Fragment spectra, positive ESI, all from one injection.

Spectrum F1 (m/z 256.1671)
144.0803 = 0.145 = C10H10N+, 172.0749 = 0.061 = C11H10NO+, 173.0828 = 0.727 = C11H11NO+•, 174.0868 = 0.099, 184.0751 = 0.173 = C12H10NO+, 186.0905 = 0.088 = C12H12NO+, 187.0976 = 0.033, 198.0912 = 0.128 = C13H12NO+, 212.1055 = 0.034, 256.1687 = 1.000 = C17H22NO+ (precursor)
-> Composition C17H22NO+; not identified further. Likely class: Quinolines and derivatives. Estimated probability 1.00. It comes off at 12.0 min.

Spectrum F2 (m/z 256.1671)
120.0441 = 0.041 = C7H6NO+, 144.0798 = 0.102 = C10H10N+, 172.0750 = 0.036 = C11H10NO+, 173.0827 = 0.492 = C11H11NO+•, 174.0870 = 0.073, 184.0749 = 0.111 = C12H10NO+, 186.0907 = 0.054 = C12H12NO+, 198.0910 = 0.077 = C13H12NO+, 212.1066 = 0.031 = C14H14NO+, 256.1684 = 1.000 = C17H22NO+ (precursor)
-> Composition C17H22NO+; not identified further. Likely class: Quinolines and derivatives. Estimated probability 1.00. It comes off at 11.5 min.

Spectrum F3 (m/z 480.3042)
95.0857 = 0.092 = C7H11+, 109.1007 = 0.054 = C8H13+, 216.0633 = 0.079 = C5H15NO6P+, 265.2516 = 0.057 = C18H33O+, 308.2966 = 0.136, 339.2894 = 1.000 = C21H39O3+, 340.2929 = 0.226, 419.2559 = 0.063 = C21H40O6P+, 462.2981 = 0.232 = C23H45NO6P+, 480.3079 = 0.618 = C23H47NO7P+ (precursor)
-> Fragments are those of a lysophosphatidylethanolamine. Mass fits LPE 18:1, C23H46NO7P, as [M+H]+. It comes off at 11.9 min.

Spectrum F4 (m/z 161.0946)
91.0550 = 0.065 = C7H7+, 105.0700 = 0.208 = C8H9+, 117.0699 = 0.044 = C9H9+, 121.0646 = 0.178 = C8H9O+, 128.0614 = 0.052 = C10H8+•, 131.0494 = 0.199 = C9H7O+, 133.1007 = 0.068 = C10H13+, 145.0646 = 0.114 = C10H9O+, 146.0723 = 0.203 = C10H10O+•, 161.0957 = 1.000 = C11H13O+ (precursor)
-> Composition C11H13O+; not identified further. Estimated probability 1.00. It comes off at 12.1 min.

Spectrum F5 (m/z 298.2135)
144.0806 = 0.039 = C10H10N+, 173.0830 = 0.422 = C11H11NO+•, 174.0874 = 0.063, 184.0751 = 0.056 = C12H10NO+, 186.0910 = 0.064 = C12H12NO+, 187.0979 = 0.026, 198.0906 = 0.046 = C13H12NO+, 200.1065 = 0.021 = C13H14NO+, 212.1067 = 0.019 = C14H14NO+, 298.2161 = 1.000 = C20H28NO+ (precursor)
-> C20H28NO+; most likely C20H27NO as [M+H]+. No structure assigned. Likely class: Quinolines and derivatives. Estimated probability 0.97. It comes off at 11.8 min.
Structure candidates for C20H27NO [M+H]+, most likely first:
2-dec-2-enyl-3-methyl-1H-quinolin-4-one, CCCCCCCC=CCc1[nH]c2ccccc2c(=O)c1C (in silico), p=8%
3-ethyl-2-non-2-enyl-1H-quinolin-4-one, CCCCCCC=CCc1[nH]c2ccccc2c(=O)c1CC, p=7%
1,3-dimethyl-2-[(E)-non-2-enyl]quinolin-4-one, CCCCCCC=CCc1c(C)c(=O)c2ccccc2n1C, p=4%
something else, p=81%

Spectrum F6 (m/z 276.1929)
92.0497 = 0.093 = C6H6N+, 120.0445 = 1.000 = C7H6NO+, 121.0481 = 0.075, 130.0650 = 0.062 = C9H8N+, 132.0808 = 0.169 = C9H10N+, 144.0803 = 0.055 = C10H10N+, 150.0914 = 0.161 = C9H12NO+, 160.0757 = 0.101 = C10H10NO+, 240.1749 = 0.089 = C17H22N+, 258.1854 = 0.194 = C17H24NO+
-> C17H26NO2+; most likely C17H25NO2 as [M+H]+. No structure assigned. Estimated probability 0.97. It comes off at 11.2 min.

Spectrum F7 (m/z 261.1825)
67.0547 = 0.042 = C5H7+, 77.0386 = 0.072 = C6H5+, 91.0550 = 0.032, 105.0333 = 1.000 = C7H5O+, 106.0363 = 0.062, 109.1011 = 0.117 = C8H13+, 117.0697 = 0.024, 135.0802 = 0.148 = C9H11O+, 136.9308 = 0.033, 243.1734 = 0.105 = C17H23O+
-> Composition C17H25O2+; not identified further. Likely class: Organooxygen compounds. Estimated probability 0.99. It comes off at 11.9 min.

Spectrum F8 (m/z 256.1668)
144.0806 = 0.130 = C10H10N+, 172.0753 = 0.037 = C11H10NO+, 173.0835 = 0.679 = C11H11NO+•, 174.0872 = 0.083, 184.0762 = 0.155 = C12H10NO+, 186.0913 = 0.093 = C12H12NO+, 198.0912 = 0.094 = C13H12NO+, 199.0971 = 0.037, 212.1064 = 0.028 = C14H14NO+, 256.1694 = 1.000 = C17H22NO+ (precursor)
-> Composition C17H22NO+; not identified further. Estimated probability 1.00. It comes off at 11.8 min.

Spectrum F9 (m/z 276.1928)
92.0495 = 0.131 = C6H6N+, 94.0651 = 0.078 = C6H8N+, 120.0441 = 1.000 = C7H6NO+, 121.0474 = 0.079, 132.0803 = 0.118 = C9H10N+, 144.0804 = 0.063 = C10H10N+, 150.0910 = 0.067 = C9H12NO+, 160.0751 = 0.122 = C10H10NO+, 240.1740 = 0.092 = C17H22N+, 258.1844 = 0.193 = C17H24NO+
-> Composition C17H26NO2+; not identified further. Estimated probability 0.99. It comes off at 11.4 min.

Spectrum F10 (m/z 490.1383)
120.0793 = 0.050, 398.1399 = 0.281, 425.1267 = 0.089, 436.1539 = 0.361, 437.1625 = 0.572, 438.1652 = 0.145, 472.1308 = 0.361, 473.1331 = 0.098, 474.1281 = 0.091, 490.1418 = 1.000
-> No annotation. It comes off at 11.3 min.

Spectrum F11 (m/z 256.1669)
120.0444 = 0.094 = C7H6NO+, 130.0656 = 0.032 = C9H8N+, 144.0805 = 0.124 = C10H10N+, 172.0755 = 0.046 = C11H10NO+, 173.0833 = 0.558 = C11H11NO+•, 174.0880 = 0.090, 184.0757 = 0.123 = C12H10NO+, 186.0915 = 0.068 = C12H12NO+, 198.0909 = 0.101 = C13H12NO+, 256.1693 = 1.000 = C17H22NO+ (precursor)
-> Composition C17H22NO+; not identified further. Likely class: Quinolines and derivatives. Estimated probability 1.00. It comes off at 11.2 min.

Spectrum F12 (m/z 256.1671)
120.0442 = 0.036 = C7H6NO+, 144.0806 = 0.131 = C10H10N+, 172.0752 = 0.055 = C11H10NO+, 173.0829 = 0.714 = C11H11NO+•, 174.0867 = 0.095, 184.0752 = 0.143 = C12H10NO+, 186.0907 = 0.102 = C12H12NO+, 198.0907 = 0.120 = C13H12NO+, 199.0968 = 0.033, 256.1688 = 1.000 = C17H22NO+ (precursor)
-> Composition C17H22NO+; not identified further. Likely class: Quinolines and derivatives. Estimated probability 1.00. It comes off at 11.2 min.

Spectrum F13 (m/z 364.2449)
91.0544 = 0.071 = C7H7+, 119.0491 = 0.129 = C8H7O+, 123.0440 = 0.184 = C7H7O2+, 136.0754 = 0.957 = C8H10NO+, 137.0787 = 0.094, 147.0453 = 0.073, 165.0541 = 0.333 = C9H9O3+, 182.0805 = 1.000 = C9H12NO3+, 183.0835 = 0.117, 364.2487 = 0.080 = C21H34NO4+ (precursor)
-> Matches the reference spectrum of N-Dodecanoyl-L-Tyrosine. Formula C21H33NO4, ion [M+H]+, structure CCCCCCCCCCCC(=O)NC(Cc1ccc(O)cc1)C(=O)O. The spectrum does not place double bonds or branches. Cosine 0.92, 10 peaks. It comes off at 11.2 min.

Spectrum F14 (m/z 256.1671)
144.0804 = 0.102 = C10H10N+, 145.0861 = 0.030, 172.0745 = 0.034 = C11H10NO+, 173.0832 = 0.573 = C11H11NO+•, 174.0866 = 0.079, 184.0754 = 0.116 = C12H10NO+, 186.0907 = 0.071 = C12H12NO+, 198.0904 = 0.111 = C13H12NO+, 212.1059 = 0.033 = C14H14NO+, 256.1691 = 1.000 = C17H22NO+ (precursor)
-> Composition C17H22NO+; not identified further. Likely class: Quinolines and derivatives. Estimated probability 1.00. It comes off at 11.9 min.

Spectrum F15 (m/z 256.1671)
120.0443 = 0.033 = C7H6NO+, 130.0654 = 0.035 = C9H8N+, 144.0809 = 0.095 = C10H10N+, 172.0751 = 0.032 = C11H10NO+, 173.0836 = 0.535 = C11H11NO+•, 174.0877 = 0.096, 184.0759 = 0.127 = C12H10NO+, 186.0914 = 0.071 = C12H12NO+, 198.0913 = 0.085 = C13H12NO+, 256.1690 = 1.000 = C17H22NO+ (precursor)
-> Composition C17H22NO+; not identified further. Estimated probability 1.00. It comes off at 11.8 min.

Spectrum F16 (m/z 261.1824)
77.0387 = 0.078 = C6H5+, 91.0546 = 0.030, 105.0335 = 1.000 = C7H5O+, 105.0693 = 0.049 = C8H9+, 106.0371 = 0.070, 109.1010 = 0.111 = C8H13+, 135.0802 = 0.145 = C9H11O+, 136.9310 = 0.051, 243.1756 = 0.114
-> Composition C17H25O2+; not identified further. Likely class: Organooxygen compounds. Estimated probability 0.99. It comes off at 11.9 min.

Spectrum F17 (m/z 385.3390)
72.0812 = 0.168 = C4H10N+, 98.0605 = 0.135 = C5H8NO+, 114.0913 = 1.000 = C6H12NO+, 115.0870 = 0.281 = C5H11N2O+, 131.1176 = 0.410 = C6H15N2O+, 157.0965 = 0.166 = C7H13N2O2+, 308.2940 = 0.120 = C20H38NO+, 367.3318 = 0.542 = C22H43N2O2+, 368.3349 = 0.090, 385.3422 = 1.000 = C22H45N2O3+ (precursor)
-> C22H45N2O3+; most likely C22H44N2O3 as [M+H]+. No structure assigned. Estimated probability 0.96. It comes off at 12.0 min.
Structure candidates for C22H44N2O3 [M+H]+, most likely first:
CCCCCCCCCCCCCC(O)CC(=O)NCCCCNC(C)=O (in silico), p=6%
CCCCCCCCCCCCCCC(O)C(=O)NCCCCNC(C)=O (in silico), p=4%
something else, p=90%

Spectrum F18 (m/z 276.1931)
92.0496 = 0.116 = C6H6N+, 120.0441 = 1.000 = C7H6NO+, 121.0475 = 0.073, 130.0655 = 0.076 = C9H8N+, 132.0803 = 0.165 = C9H10N+, 150.0908 = 0.164 = C9H12NO+, 160.0754 = 0.094 = C10H10NO+, 221.1179 = 0.095, 240.1740 = 0.094 = C17H22N+, 258.1851 = 0.182 = C17H24NO+
-> Composition C17H26NO2+; not identified further. Estimated probability 0.99. It comes off at 11.2 min.

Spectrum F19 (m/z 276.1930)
92.0498 = 0.115 = C6H6N+, 94.0655 = 0.077 = C6H8N+, 120.0443 = 1.000 = C7H6NO+, 121.0474 = 0.069, 130.0648 = 0.095 = C9H8N+, 132.0806 = 0.131 = C9H10N+, 144.0803 = 0.068 = C10H10N+, 160.0756 = 0.109 = C10H10NO+, 240.1748 = 0.089 = C17H22N+, 258.1849 = 0.175 = C17H24NO+
-> C17H26NO2+; most likely C17H25NO2 as [M+H]+. No structure assigned. Estimated probability 0.96. It comes off at 11.7 min.

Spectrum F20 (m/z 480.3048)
83.0854 = 0.069 = C6H11+, 95.0855 = 0.077 = C7H11+, 98.9838 = 0.061 = H4O4P+, 308.2937 = 0.125 = C20H38NO+, 339.2894 = 1.000 = C21H39O3+, 340.2917 = 0.217, 419.2552 = 0.079 = C21H40O6P+, 462.2979 = 0.227 = C23H45NO6P+, 463.3019 = 0.063, 480.3073 = 0.580 = C23H47NO7P+ (precursor)
-> Level 3: LPE 18:1 | C23H46NO7P | [M+H]+. It comes off at 11.9 min.

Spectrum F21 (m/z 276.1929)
92.0495 = 0.126 = C6H6N+, 94.0654 = 0.073 = C6H8N+, 120.0442 = 1.000 = C7H6NO+, 121.0474 = 0.071, 130.0651 = 0.093 = C9H8N+, 132.0805 = 0.139 = C9H10N+, 150.0916 = 0.074 = C9H12NO+, 160.0753 = 0.124 = C10H10NO+, 240.1746 = 0.096 = C17H22N+, 258.1848 = 0.190 = C17H24NO+
-> C17H26NO2+; most likely C17H25NO2 as [M+H]+. No structure assigned. Estimated probability 0.96. It comes off at 11.7 min.

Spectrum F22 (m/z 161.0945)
103.0546 = 0.037 = C8H7+, 105.0704 = 0.193 = C8H9+, 121.0650 = 0.150 = C8H9O+, 128.0620 = 0.070 = C10H8+•, 131.0493 = 0.134 = C9H7O+, 133.0996 = 0.075, 145.0645 = 0.088 = C10H9O+, 146.0722 = 0.177 = C10H10O+•, 147.0746 = 0.040, 161.0962 = 1.000 = C11H13O+ (precursor)
-> Composition C11H13O+; not identified further. Estimated probability 1.00. It comes off at 12.0 min.

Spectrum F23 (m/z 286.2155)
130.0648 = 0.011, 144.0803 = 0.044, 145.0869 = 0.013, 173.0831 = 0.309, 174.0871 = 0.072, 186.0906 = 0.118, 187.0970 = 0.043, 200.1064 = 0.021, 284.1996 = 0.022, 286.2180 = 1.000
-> No confident match or formula. It comes off at 11.5 min.

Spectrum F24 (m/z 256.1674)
144.0809 = 0.121 = C10H10N+, 172.0756 = 0.054 = C11H10NO+, 173.0829 = 0.750 = C11H11NO+•, 174.0877 = 0.095, 184.0757 = 0.163 = C12H10NO+, 186.0913 = 0.085 = C12H12NO+, 198.0911 = 0.107 = C13H12NO+, 199.0970 = 0.035, 212.1066 = 0.037 = C14H14NO+, 256.1693 = 1.000 = C17H22NO+ (precursor)
-> Composition C17H22NO+; not identified further. Likely class: Quinolines and derivatives. Estimated probability 1.00. It comes off at 12.0 min.

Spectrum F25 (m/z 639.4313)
120.0807 = 0.558 = C8H10N+, 121.0837 = 0.050, 155.1427 = 0.029, 166.0858 = 1.000 = C9H12NO2+, 167.0890 = 0.089, 320.2214 = 0.756 = C19H30NO3+, 321.2250 = 0.146
-> Composition C38H59N2O6+; not identified further. Estimated probability 0.97. It comes off at 11.3 min.

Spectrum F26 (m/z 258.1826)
120.0442 = 1.000 = C7H6NO+, 130.0652 = 0.227 = C9H8N+, 144.0808 = 0.319 = C10H10N+, 160.0752 = 0.347 = C10H10NO+, 173.0833 = 0.732 = C11H11NO+•, 174.0889 = 0.267, 184.0756 = 0.157, 240.1748 = 0.207 = C17H22N+, 256.1693 = 0.835, 258.1848 = 0.839 = C17H24NO+ (precursor)
-> Composition C17H24NO+; not identified further. Estimated probability 0.91. It comes off at 11.7 min.
Structure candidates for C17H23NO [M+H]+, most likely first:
2-heptyl-3-methyl-3H-quinolin-4-one, CCCCCCCC1=Nc2ccccc2C(=O)C1C, p=14%
something else, p=86%

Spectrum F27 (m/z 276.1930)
92.0496 = 0.109 = C6H6N+, 120.0443 = 1.000 = C7H6NO+, 121.0474 = 0.068, 130.0651 = 0.063 = C9H8N+, 132.0806 = 0.191 = C9H10N+, 144.0808 = 0.051 = C10H10N+, 150.0912 = 0.143 = C9H12NO+, 160.0758 = 0.113 = C10H10NO+, 240.1745 = 0.079 = C17H22N+, 258.1851 = 0.154 = C17H24NO+
-> C17H26NO2+; most likely C17H25NO2 as [M+H]+. No structure assigned. Estimated probability 0.97. It comes off at 11.2 min.

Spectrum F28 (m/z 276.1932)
92.0498 = 0.111 = C6H6N+, 94.0654 = 0.073 = C6H8N+, 120.0443 = 1.000 = C7H6NO+, 121.0473 = 0.078, 130.0656 = 0.078 = C9H8N+, 132.0807 = 0.105 = C9H10N+, 150.0914 = 0.071 = C9H12NO+, 160.0757 = 0.116 = C10H10NO+, 240.1746 = 0.088 = C17H22N+, 258.1852 = 0.182 = C17H24NO+
-> C17H26NO2+; most likely C17H25NO2 as [M+H]+. No structure assigned. Estimated probability 0.96. It comes off at 11.7 min.

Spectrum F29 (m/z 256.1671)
120.0444 = 0.084 = C7H6NO+, 144.0806 = 0.135 = C10H10N+, 160.0750 = 0.050 = C10H10NO+, 172.0759 = 0.039 = C11H10NO+, 173.0832 = 0.610 = C11H11NO+•, 174.0877 = 0.112, 184.0755 = 0.151 = C12H10NO+, 186.0914 = 0.074 = C12H12NO+, 198.0913 = 0.100 = C13H12NO+, 256.1693 = 1.000 = C17H22NO+ (precursor)
-> Composition C17H22NO+; not identified further. Likely class: Quinolines and derivatives. Estimated probability 1.00. It comes off at 11.5 min.

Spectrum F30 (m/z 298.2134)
144.0806 = 0.052 = C10H10N+, 172.0756 = 0.028 = C11H10NO+, 173.0832 = 0.469 = C11H11NO+•, 174.0875 = 0.078, 184.0755 = 0.068 = C12H10NO+, 186.0909 = 0.076 = C12H12NO+, 187.0976 = 0.028, 198.0910 = 0.059 = C13H12NO+, 200.1063 = 0.029 = C13H14NO+, 298.2163 = 1.000 = C20H28NO+ (precursor)
-> C20H28NO+; most likely C20H27NO as [M+H]+. No structure assigned. Likely class: Quinolines and derivatives. Estimated probability 0.97. It comes off at 11.8 min.
Structure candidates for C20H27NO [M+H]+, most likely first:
2-dec-2-enyl-3-methyl-1H-quinolin-4-one, CCCCCCCC=CCc1[nH]c2ccccc2c(=O)c1C (in silico), p=8%
3-ethyl-2-non-2-enyl-1H-quinolin-4-one, CCCCCCC=CCc1[nH]c2ccccc2c(=O)c1CC, p=7%
1,3-dimethyl-2-[(E)-non-2-enyl]quinolin-4-one, CCCCCCC=CCc1c(C)c(=O)c2ccccc2n1C, p=4%
something else, p=81%

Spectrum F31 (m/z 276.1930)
92.0496 = 0.102 = C6H6N+, 94.0654 = 0.076 = C6H8N+, 120.0443 = 1.000 = C7H6NO+, 121.0476 = 0.070, 132.0810 = 0.113 = C9H10N+, 144.0807 = 0.050 = C10H10N+, 150.0915 = 0.072 = C9H12NO+, 160.0754 = 0.113 = C10H10NO+, 240.1748 = 0.092 = C17H22N+, 258.1852 = 0.192 = C17H24NO+
-> Composition C17H26NO2+; not identified further. Estimated probability 0.99. It comes off at 11.5 min.

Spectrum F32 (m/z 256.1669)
120.0446 = 0.072 = C7H6NO+, 130.0655 = 0.036 = C9H8N+, 144.0810 = 0.109 = C10H10N+, 172.0746 = 0.030 = C11H10NO+, 173.0836 = 0.599 = C11H11NO+•, 174.0881 = 0.075, 184.0757 = 0.146 = C12H10NO+, 186.0917 = 0.064 = C12H12NO+, 198.0912 = 0.089 = C13H12NO+, 256.1698 = 1.000 = C17H22NO+ (precursor)
-> Composition C17H22NO+; not identified further. Likely class: Quinolines and derivatives. Estimated probability 1.00. It comes off at 11.2 min.

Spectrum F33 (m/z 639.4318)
120.0806 = 0.594 = C8H10N+, 121.0842 = 0.049, 149.0598 = 0.024, 155.1427 = 0.032, 166.0860 = 1.000 = C9H12NO2+, 167.0891 = 0.087, 274.2166 = 0.022, 320.2218 = 0.765 = C19H30NO3+, 321.2253 = 0.141
-> Composition C38H59N2O6+; not identified further. Likely class: Carboxylic acids and derivatives. Estimated probability 0.97. It comes off at 11.3 min.

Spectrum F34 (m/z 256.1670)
120.0432 = 0.033, 130.0652 = 0.027 = C9H8N+, 144.0802 = 0.103 = C10H10N+, 172.0755 = 0.038 = C11H10NO+, 173.0829 = 0.543 = C11H11NO+•, 174.0880 = 0.064, 184.0749 = 0.111 = C12H10NO+, 186.0901 = 0.066 = C12H12NO+, 198.0911 = 0.103 = C13H12NO+, 256.1685 = 1.000 = C17H22NO+ (precursor)
-> Composition C17H22NO+; not identified further. Likely class: Quinolines and derivatives. Estimated probability 1.00. It comes off at 11.5 min.

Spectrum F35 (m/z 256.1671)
120.0443 = 0.102 = C7H6NO+, 130.0647 = 0.052 = C9H8N+, 144.0804 = 0.105 = C10H10N+, 160.0749 = 0.044 = C10H10NO+, 173.0833 = 0.497 = C11H11NO+•, 174.0882 = 0.076, 184.0756 = 0.123 = C12H10NO+, 186.0909 = 0.057 = C12H12NO+, 198.0907 = 0.088 = C13H12NO+, 256.1693 = 1.000 = C17H22NO+ (precursor)
-> Composition C17H22NO+; not identified further. Likely class: Quinolines and derivatives. Estimated probability 1.00. It comes off at 11.7 min.

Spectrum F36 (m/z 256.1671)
144.0807 = 0.140 = C10H10N+, 145.0867 = 0.048, 172.0752 = 0.056 = C11H10NO+, 173.0830 = 0.758 = C11H11NO+•, 174.0868 = 0.116, 184.0753 = 0.178 = C12H10NO+, 186.0910 = 0.098 = C12H12NO+, 187.0961 = 0.036, 198.0901 = 0.142 = C13H12NO+, 256.1686 = 1.000 = C17H22NO+ (precursor)
-> Composition C17H22NO+; not identified further. Likely class: Quinolines and derivatives. Estimated probability 1.00. It comes off at 11.9 min.

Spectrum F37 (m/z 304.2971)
91.0543 = 0.758 = C7H7+, 92.0578 = 0.045, 212.2364 = 0.170 = C14H30N+, 213.2414 = 0.035, 304.2993 = 1.000 = C21H38N+ (precursor)
-> [M]+ of C21H38N: Benzododecinium, CCCCCCCCCCCC[N+](C)(C)Cc1ccccc1, or an isomer much like it. Likely class: Benzene and substituted derivatives. Estimated probability 0.96. It comes off at 11.8 min.
Structure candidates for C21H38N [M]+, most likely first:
Benzododecinium, CCCCCCCCCCCC[N+](C)(C)Cc1ccccc1, p=96%
something else, p=4%

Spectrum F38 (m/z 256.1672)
120.0447 = 0.077 = C7H6NO+, 144.0805 = 0.113 = C10H10N+, 160.0747 = 0.040 = C10H10NO+, 172.0745 = 0.042 = C11H10NO+, 173.0831 = 0.543 = C11H11NO+•, 174.0873 = 0.083, 184.0757 = 0.144 = C12H10NO+, 186.0910 = 0.064 = C12H12NO+, 198.0910 = 0.087 = C13H12NO+, 256.1693 = 1.000 = C17H22NO+ (precursor)
-> Composition C17H22NO+; not identified further. Likely class: Quinolines and derivatives. Estimated probability 1.00. It comes off at 11.7 min.

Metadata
Species: Burkholderia
Acquired on: impact
Time: 48 h
Medium: LB
Extract: ethyl acetate
Project: Burkholderia trimethoprim LB
